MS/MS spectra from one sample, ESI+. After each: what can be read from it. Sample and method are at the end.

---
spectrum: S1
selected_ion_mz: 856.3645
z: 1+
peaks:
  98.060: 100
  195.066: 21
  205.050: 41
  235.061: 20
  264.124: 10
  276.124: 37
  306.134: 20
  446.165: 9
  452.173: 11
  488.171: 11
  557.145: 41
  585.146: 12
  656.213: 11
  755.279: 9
No annotation. It comes off at 588 s.

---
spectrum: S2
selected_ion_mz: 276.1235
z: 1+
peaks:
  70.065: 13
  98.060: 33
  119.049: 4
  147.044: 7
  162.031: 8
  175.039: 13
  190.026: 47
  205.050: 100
Composition C15H18NO4+; not identified further. Possibly formed in the source. It comes off at 589 s.
Peak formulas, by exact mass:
- 205.050 = C11H9O4+
- 190.026 = C10H6O4+•
- 175.039 = C10H7O3+
- 147.044 = C9H7O2+
- 98.060 = C5H8NO+
- 70.065 = C4H8N+

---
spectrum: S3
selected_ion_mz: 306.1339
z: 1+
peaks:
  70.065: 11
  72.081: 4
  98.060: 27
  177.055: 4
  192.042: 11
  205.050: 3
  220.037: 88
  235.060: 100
Composition C16H20NO5+; not identified further. It comes off at 590 s.
Peak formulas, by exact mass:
- 235.060 = C12H11O5+
- 220.037 = C11H8O5+•
- 192.042 = C10H8O4+•
- 98.060 = C5H8NO+
- 70.065 = C4H8N+

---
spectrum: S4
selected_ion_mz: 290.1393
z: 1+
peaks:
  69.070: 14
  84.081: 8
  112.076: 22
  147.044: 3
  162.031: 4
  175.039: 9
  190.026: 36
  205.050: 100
Composition C16H20NO4+; not identified further. It comes off at 591 s.
Peak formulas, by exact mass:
- 205.050 = C11H9O4+
- 190.026 = C10H6O4+•
- 175.039 = C10H7O3+
- 112.076 = C6H10NO+
- 84.081 = C5H10N+
- 69.070 = C5H9+

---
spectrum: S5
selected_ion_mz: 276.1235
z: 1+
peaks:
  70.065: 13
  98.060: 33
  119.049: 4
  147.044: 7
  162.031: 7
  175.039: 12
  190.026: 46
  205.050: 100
Composition C15H18NO4+; not identified further. Possibly formed in the source. It comes off at 592 s.
Peak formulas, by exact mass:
- 205.050 = C11H9O4+
- 190.026 = C10H6O4+•
- 175.039 = C10H7O3+
- 147.044 = C9H7O2+
- 98.060 = C5H8NO+
- 70.065 = C4H8N+

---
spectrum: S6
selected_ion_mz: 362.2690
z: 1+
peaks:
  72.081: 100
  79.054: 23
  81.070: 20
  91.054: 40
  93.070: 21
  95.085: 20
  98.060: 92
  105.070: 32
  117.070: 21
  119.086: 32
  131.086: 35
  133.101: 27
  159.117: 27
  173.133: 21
Composition C22H36NO3+; not identified further. It comes off at 592 s.
Peak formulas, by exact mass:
- 173.133 = C13H17+
- 159.117 = C12H15+
- 133.101 = C10H13+
- 131.086 = C10H11+
- 119.086 = C9H11+
- 117.070 = C9H9+
- 105.070 = C8H9+
- 98.060 = C5H8NO+
- 95.085 = C7H11+
- 93.070 = C7H9+
- 91.054 = C7H7+
- 81.070 = C6H9+
- 79.054 = C6H7+
- 72.081 = C4H10N+

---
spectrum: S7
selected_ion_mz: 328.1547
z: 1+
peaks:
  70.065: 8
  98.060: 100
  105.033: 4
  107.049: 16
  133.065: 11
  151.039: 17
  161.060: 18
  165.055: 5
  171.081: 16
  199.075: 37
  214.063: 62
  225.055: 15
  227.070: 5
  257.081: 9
Likely formula C19H21NO4 ([M+H]+, ion C19H22NO4+). It comes off at 593 s.
Peak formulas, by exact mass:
- 257.081 = C15H13O4+
- 227.070 = C14H11O3+
- 225.055 = C14H9O3+
- 214.063 = C13H10O3+•
- 199.075 = C13H11O2+
- 171.081 = C12H11O+
- 165.055 = C9H9O3+
- 161.060 = C10H9O2+
- 151.039 = C8H7O3+
- 133.065 = C9H9O+
- 107.049 = C7H7O+
- 105.033 = C7H5O+
- 98.060 = C5H8NO+
- 70.065 = C4H8N+

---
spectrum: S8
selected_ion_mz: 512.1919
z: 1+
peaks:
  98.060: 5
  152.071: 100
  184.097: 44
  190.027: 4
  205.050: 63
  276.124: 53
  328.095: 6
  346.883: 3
The ion is best explained as C27H30NO9+. It comes off at 594 s.
Peak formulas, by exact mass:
- 276.124 = C15H18NO4+
- 205.050 = C11H9O4+
- 184.097 = C9H14NO3+
- 152.071 = C8H10NO2+
- 98.060 = C5H8NO+

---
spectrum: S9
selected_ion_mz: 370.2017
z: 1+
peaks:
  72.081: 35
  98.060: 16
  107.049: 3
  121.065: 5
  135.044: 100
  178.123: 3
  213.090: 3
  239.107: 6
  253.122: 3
Composition C22H28NO4+; not identified further. Likely class: Benzodioxoles. It comes off at 594 s.
Peak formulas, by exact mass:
- 239.107 = C16H15O2+
- 135.044 = C8H7O2+
- 121.065 = C8H9O+
- 98.060 = C5H8NO+
- 72.081 = C4H10N+

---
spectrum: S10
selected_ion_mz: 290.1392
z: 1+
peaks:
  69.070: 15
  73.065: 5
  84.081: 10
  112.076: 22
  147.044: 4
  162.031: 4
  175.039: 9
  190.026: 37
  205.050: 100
Composition C16H20NO4+; not identified further. It comes off at 595 s.
Peak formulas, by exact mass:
- 205.050 = C11H9O4+
- 190.026 = C10H6O4+•
- 175.039 = C10H7O3+
- 112.076 = C6H10NO+
- 84.081 = C5H10N+
- 73.065 = C4H9O+
- 69.070 = C5H9+

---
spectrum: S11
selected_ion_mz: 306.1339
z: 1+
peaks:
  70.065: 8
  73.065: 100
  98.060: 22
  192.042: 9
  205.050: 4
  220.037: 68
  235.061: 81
Composition C16H20NO5+; not identified further. It comes off at 595 s.
Peak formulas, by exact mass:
- 235.061 = C12H11O5+
- 220.037 = C11H8O5+•
- 98.060 = C5H8NO+
- 73.065 = C4H9O+
- 70.065 = C4H8N+

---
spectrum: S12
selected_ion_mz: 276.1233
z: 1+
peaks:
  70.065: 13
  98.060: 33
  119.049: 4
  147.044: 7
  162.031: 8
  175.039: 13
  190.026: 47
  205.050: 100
Composition C15H18NO4+; not identified further. Possibly formed in the source. It comes off at 595 s.
Peak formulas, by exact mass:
- 205.050 = C11H9O4+
- 190.026 = C10H6O4+•
- 175.039 = C10H7O3+
- 147.044 = C9H7O2+
- 119.049 = C8H7O+
- 98.060 = C5H8NO+
- 70.065 = C4H8N+

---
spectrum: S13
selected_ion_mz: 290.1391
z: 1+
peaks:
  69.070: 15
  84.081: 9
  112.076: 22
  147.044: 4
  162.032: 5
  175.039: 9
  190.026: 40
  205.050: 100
Composition C16H20NO4+; not identified further. It comes off at 597 s.
Peak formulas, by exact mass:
- 205.050 = C11H9O4+
- 190.026 = C10H6O4+•
- 175.039 = C10H7O3+
- 147.044 = C9H7O2+
- 112.076 = C6H10NO+
- 84.081 = C5H10N+
- 69.070 = C5H9+

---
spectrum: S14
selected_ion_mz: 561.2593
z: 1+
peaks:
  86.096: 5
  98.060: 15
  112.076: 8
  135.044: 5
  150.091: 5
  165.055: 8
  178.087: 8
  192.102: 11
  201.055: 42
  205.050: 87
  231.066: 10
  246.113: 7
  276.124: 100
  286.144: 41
Likely formula C32H36N2O7 ([M+H]+, ion C32H37N2O7+). Likely class: Benzodioxoles. It comes off at 598 s.
Peak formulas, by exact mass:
- 286.144 = C17H20NO3+
- 276.124 = C15H18NO4+
- 246.113 = C14H16NO3+
- 231.066 = C13H11O4+
- 205.050 = C11H9O4+
- 201.055 = C12H9O3+
- 192.102 = C11H14NO2+
- 178.087 = C10H12NO2+
- 165.055 = C9H9O3+
- 150.091 = C9H12NO+
- 135.044 = C8H7O2+
- 112.076 = C6H10NO+
- 98.060 = C5H8NO+
- 86.096 = C5H12N+

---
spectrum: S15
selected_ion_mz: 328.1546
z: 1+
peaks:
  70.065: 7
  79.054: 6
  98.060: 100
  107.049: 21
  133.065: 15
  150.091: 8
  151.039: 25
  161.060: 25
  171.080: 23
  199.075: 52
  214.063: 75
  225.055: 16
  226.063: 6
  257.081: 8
Likely formula C19H21NO4 ([M+H]+, ion C19H22NO4+). It comes off at 599 s.
Peak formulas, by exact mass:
- 257.081 = C15H13O4+
- 225.055 = C14H9O3+
- 214.063 = C13H10O3+•
- 199.075 = C13H11O2+
- 171.080 = C12H11O+
- 161.060 = C10H9O2+
- 151.039 = C8H7O3+
- 150.091 = C9H12NO+
- 133.065 = C9H9O+
- 107.049 = C7H7O+
- 98.060 = C5H8NO+
- 79.054 = C6H7+
- 70.065 = C4H8N+

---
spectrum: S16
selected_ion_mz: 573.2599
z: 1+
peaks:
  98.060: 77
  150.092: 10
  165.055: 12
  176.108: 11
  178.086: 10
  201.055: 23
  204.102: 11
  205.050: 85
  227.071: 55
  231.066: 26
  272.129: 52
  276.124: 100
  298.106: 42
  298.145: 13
Likely formula C33H36N2O7 ([M+H]+, ion C33H37N2O7+). Likely class: Benzodioxoles. It comes off at 599 s.
Peak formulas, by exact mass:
- 298.145 = C18H20NO3+
- 276.124 = C15H18NO4+
- 272.129 = C16H18NO3+
- 231.066 = C13H11O4+
- 227.071 = C14H11O3+
- 205.050 = C11H9O4+
- 204.102 = C12H14NO2+
- 201.055 = C12H9O3+
- 178.086 = C10H12NO2+
- 176.108 = C11H14NO+
- 165.055 = C9H9O3+
- 150.092 = C9H12NO+
- 98.060 = C5H8NO+

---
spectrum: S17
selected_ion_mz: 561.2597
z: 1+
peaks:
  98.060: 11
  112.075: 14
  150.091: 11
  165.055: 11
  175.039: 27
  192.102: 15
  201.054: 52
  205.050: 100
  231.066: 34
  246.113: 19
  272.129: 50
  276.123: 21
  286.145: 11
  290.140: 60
Likely formula C32H36N2O7 ([M+H]+, ion C32H37N2O7+). Likely class: Benzodioxoles. It comes off at 605 s.
Peak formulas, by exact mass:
- 290.140 = C16H20NO4+
- 276.123 = C15H18NO4+
- 272.129 = C16H18NO3+
- 246.113 = C14H16NO3+
- 231.066 = C13H11O4+
- 205.050 = C11H9O4+
- 201.054 = C12H9O3+
- 192.102 = C11H14NO2+
- 175.039 = C10H7O3+
- 165.055 = C9H9O3+
- 150.091 = C9H12NO+
- 112.075 = C6H10NO+
- 98.060 = C5H8NO+

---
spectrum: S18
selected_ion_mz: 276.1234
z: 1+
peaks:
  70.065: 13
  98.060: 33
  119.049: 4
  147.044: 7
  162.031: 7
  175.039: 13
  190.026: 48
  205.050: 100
Composition C15H18NO4+; not identified further. Possibly formed in the source. It comes off at 605 s.
Peak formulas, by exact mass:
- 205.050 = C11H9O4+
- 190.026 = C10H6O4+•
- 175.039 = C10H7O3+
- 147.044 = C9H7O2+
- 98.060 = C5H8NO+
- 70.065 = C4H8N+

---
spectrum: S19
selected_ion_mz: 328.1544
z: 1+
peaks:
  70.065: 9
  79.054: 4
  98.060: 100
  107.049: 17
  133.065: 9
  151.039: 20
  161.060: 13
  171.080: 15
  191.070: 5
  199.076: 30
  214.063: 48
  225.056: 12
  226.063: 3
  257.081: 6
Likely formula C19H21NO4 ([M+H]+, ion C19H22NO4+). It comes off at 607 s.
Peak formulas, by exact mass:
- 257.081 = C15H13O4+
- 214.063 = C13H10O3+•
- 199.076 = C13H11O2+
- 191.070 = C11H11O3+
- 171.080 = C12H11O+
- 161.060 = C10H9O2+
- 151.039 = C8H7O3+
- 133.065 = C9H9O+
- 107.049 = C7H7O+
- 98.060 = C5H8NO+
- 70.065 = C4H8N+

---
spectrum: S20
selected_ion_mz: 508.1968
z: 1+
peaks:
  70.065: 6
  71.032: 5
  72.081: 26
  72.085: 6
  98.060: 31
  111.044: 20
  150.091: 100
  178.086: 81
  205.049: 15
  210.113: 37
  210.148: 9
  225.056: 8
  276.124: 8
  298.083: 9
Precursor ion composition C28H30NO8+; no structure assigned. It comes off at 607 s.
Peak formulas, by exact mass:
- 276.124 = C15H18NO4+
- 210.148 = C12H20NO2+
- 210.113 = C11H16NO3+
- 205.049 = C11H9O4+
- 178.086 = C10H12NO2+
- 150.091 = C9H12NO+
- 111.044 = C6H7O2+
- 98.060 = C5H8NO+
- 72.081 = C4H10N+
- 70.065 = C4H8N+

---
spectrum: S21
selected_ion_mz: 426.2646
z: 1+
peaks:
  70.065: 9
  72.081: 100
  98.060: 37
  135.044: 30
Likely formula C26H35NO4 ([M+H]+, ion C26H36NO4+). Likely class: Benzodioxoles. It comes off at 609 s.
Peak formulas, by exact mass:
- 135.044 = C8H7O2+
- 98.060 = C5H8NO+
- 72.081 = C4H10N+
- 70.065 = C4H8N+

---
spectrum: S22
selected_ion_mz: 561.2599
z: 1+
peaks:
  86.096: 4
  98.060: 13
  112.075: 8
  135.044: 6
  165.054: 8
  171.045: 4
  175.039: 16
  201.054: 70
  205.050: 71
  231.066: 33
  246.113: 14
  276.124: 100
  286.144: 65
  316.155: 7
Likely formula C32H36N2O7 ([M+H]+, ion C32H37N2O7+). Likely class: Benzodioxoles. It comes off at 613 s.
Peak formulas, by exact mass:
- 316.155 = C18H22NO4+
- 286.144 = C17H20NO3+
- 276.124 = C15H18NO4+
- 246.113 = C14H16NO3+
- 231.066 = C13H11O4+
- 205.050 = C11H9O4+
- 201.054 = C12H9O3+
- 175.039 = C10H7O3+
- 165.054 = C9H9O3+
- 135.044 = C8H7O2+
- 112.075 = C6H10NO+
- 98.060 = C5H8NO+
- 86.096 = C5H12N+

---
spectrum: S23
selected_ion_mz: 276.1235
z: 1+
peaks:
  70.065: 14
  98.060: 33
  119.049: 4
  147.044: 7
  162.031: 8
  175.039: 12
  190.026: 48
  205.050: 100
Composition C15H18NO4+; not identified further. It comes off at 616 s.
Peak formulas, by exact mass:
- 205.050 = C11H9O4+
- 190.026 = C10H6O4+•
- 175.039 = C10H7O3+
- 147.044 = C9H7O2+
- 98.060 = C5H8NO+
- 70.065 = C4H8N+

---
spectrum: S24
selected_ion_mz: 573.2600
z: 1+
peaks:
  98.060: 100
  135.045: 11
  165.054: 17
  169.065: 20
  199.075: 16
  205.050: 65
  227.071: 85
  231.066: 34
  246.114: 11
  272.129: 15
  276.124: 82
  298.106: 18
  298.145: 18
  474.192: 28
Likely formula C33H36N2O7 ([M+H]+, ion C33H37N2O7+). It comes off at 616 s.
Peak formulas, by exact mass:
- 474.192 = C28H28NO6+
- 298.145 = C21H18N2+•
- 298.106 = C17H16NO4+
- 276.124 = C15H18NO4+
- 272.129 = C16H18NO3+
- 246.114 = C17H14N2+•
- 231.066 = C13H11O4+
- 227.071 = C14H11O3+
- 205.050 = C11H9O4+
- 199.075 = C13H11O2+
- 169.065 = C12H9O+
- 165.054 = C9H9O3+
- 135.045 = C8H7O2+
- 98.060 = C5H8NO+

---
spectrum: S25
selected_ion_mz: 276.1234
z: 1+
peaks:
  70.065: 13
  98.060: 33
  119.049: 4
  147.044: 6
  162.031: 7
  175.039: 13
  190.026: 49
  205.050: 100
Composition C15H18NO4+; not identified further. It comes off at 619 s.
Peak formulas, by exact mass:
- 205.050 = C11H9O4+
- 190.026 = C10H6O4+•
- 175.039 = C10H7O3+
- 147.044 = C9H7O2+
- 98.060 = C5H8NO+
- 70.065 = C4H8N+

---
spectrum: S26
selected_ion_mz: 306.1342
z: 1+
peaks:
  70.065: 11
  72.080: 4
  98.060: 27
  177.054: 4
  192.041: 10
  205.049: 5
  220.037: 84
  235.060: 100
Composition C16H20NO5+; not identified further. It comes off at 620 s.
Peak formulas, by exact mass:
- 235.060 = C12H11O5+
- 220.037 = C11H8O5+•
- 205.049 = C11H9O4+
- 98.060 = C5H8NO+
- 70.065 = C4H8N+

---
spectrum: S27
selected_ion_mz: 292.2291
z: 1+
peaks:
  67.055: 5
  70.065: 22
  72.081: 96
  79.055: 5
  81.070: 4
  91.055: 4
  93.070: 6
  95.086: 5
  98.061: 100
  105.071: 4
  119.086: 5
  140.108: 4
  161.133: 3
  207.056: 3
Likely formula C18H29NO2 ([M+H]+, ion C18H30NO2+). It comes off at 620 s.
Peak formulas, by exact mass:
- 119.086 = C9H11+
- 105.071 = C8H9+
- 98.061 = C5H8NO+
- 95.086 = C7H11+
- 93.070 = C7H9+
- 81.070 = C6H9+
- 79.055 = C6H7+
- 72.081 = C4H10N+
- 70.065 = C4H8N+
- 67.055 = C5H7+

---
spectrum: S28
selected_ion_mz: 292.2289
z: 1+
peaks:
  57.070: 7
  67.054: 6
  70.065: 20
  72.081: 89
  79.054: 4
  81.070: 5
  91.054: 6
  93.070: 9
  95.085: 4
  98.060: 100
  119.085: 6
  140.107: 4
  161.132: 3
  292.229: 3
Likely formula C18H29NO2 ([M+H]+, ion C18H30NO2+). It comes off at 624 s.
Peak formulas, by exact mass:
- 292.229 = C18H30NO2+ precursor
- 119.085 = C9H11+
- 98.060 = C5H8NO+
- 95.085 = C7H11+
- 93.070 = C7H9+
- 91.054 = C7H7+
- 81.070 = C6H9+
- 72.081 = C4H10N+
- 70.065 = C4H8N+
- 67.054 = C5H7+
- 57.070 = C4H9+

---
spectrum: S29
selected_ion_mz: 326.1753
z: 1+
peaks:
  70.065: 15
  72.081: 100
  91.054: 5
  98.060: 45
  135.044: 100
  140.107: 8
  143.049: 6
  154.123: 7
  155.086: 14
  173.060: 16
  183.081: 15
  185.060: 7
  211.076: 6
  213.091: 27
Composition C20H24NO3+; not identified further. It comes off at 627 s.
Peak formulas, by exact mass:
- 213.091 = C14H13O2+
- 211.076 = C14H11O2+
- 185.060 = C12H9O2+
- 183.081 = C13H11O+
- 173.060 = C11H9O2+
- 155.086 = C12H11+
- 154.123 = C9H16NO+
- 143.049 = C10H7O+
- 140.107 = C8H14NO+
- 135.044 = C8H7O2+
- 98.060 = C5H8NO+
- 91.054 = C7H7+
- 72.081 = C4H10N+
- 70.065 = C4H8N+

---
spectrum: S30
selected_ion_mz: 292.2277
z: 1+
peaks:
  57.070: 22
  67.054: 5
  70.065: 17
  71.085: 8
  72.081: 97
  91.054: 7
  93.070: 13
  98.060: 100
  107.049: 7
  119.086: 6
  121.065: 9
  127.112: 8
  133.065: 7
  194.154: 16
Composition C18H30NO2+; not identified further. It comes off at 627 s.
Peak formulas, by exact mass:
- 194.154 = C12H20NO+
- 133.065 = C9H9O+
- 127.112 = C8H15O+
- 121.065 = C8H9O+
- 119.086 = C9H11+
- 107.049 = C7H7O+
- 98.060 = C5H8NO+
- 93.070 = C7H9+
- 91.054 = C7H7+
- 72.081 = C4H10N+
- 71.085 = C5H11+
- 70.065 = C4H8N+
- 67.054 = C5H7+
- 57.070 = C4H9+

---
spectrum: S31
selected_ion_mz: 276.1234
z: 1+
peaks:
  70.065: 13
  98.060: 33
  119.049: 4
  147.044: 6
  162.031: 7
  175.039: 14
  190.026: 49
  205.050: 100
Composition C15H18NO4+; not identified further. It comes off at 629 s.
Peak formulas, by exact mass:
- 205.050 = C11H9O4+
- 190.026 = C10H6O4+•
- 175.039 = C10H7O3+
- 147.044 = C9H7O2+
- 98.060 = C5H8NO+
- 70.065 = C4H8N+

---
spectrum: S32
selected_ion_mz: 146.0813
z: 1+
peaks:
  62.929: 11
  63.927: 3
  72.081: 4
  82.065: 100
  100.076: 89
Likely formula C6H11NO3 ([M+H]+, ion C6H12NO3+). Likely class: Carboxylic acids and derivatives. It comes off at 629 s.
Candidates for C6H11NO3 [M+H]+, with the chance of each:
- 0.37 CN1CC(O)CC1C(=O)O
- 0.07 O=C(O)C1CCC(O)CN1
- 0.04 (4-hydroxy-1-methylpyrrolidin-2-yl) formate, CN1CC(O)CC1OC=O
- 0.52 none of these
Peak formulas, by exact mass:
- 100.076 = C5H10NO+
- 82.065 = C5H8N+

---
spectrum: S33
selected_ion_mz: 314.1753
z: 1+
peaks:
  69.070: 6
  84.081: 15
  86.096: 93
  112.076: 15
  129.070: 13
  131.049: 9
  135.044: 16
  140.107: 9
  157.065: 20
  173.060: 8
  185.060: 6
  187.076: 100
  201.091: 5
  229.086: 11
Composition C19H24NO3+; not identified further. Likely class: Benzodioxoles. It comes off at 630 s.
Peak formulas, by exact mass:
- 229.086 = C14H13O3+
- 201.091 = C13H13O2+
- 187.076 = C12H11O2+
- 185.060 = C12H9O2+
- 173.060 = C11H9O2+
- 157.065 = C11H9O+
- 140.107 = C8H14NO+
- 135.044 = C8H7O2+
- 131.049 = C9H7O+
- 129.070 = C10H9+
- 112.076 = C6H10NO+
- 86.096 = C5H12N+
- 84.081 = C5H10N+
- 69.070 = C5H9+

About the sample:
Sample origin: Piper
Instrument: Orbitrap ID-X
Preparation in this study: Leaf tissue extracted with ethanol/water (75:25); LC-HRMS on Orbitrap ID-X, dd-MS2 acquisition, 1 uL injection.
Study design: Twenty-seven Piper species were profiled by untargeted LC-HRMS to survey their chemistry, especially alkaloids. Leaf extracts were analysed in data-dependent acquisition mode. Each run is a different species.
Extract: ethanol/water 75:25
Material: leaf
Method: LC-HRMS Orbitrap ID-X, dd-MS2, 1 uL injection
Title: Piper Plants LC-HRMS Screening
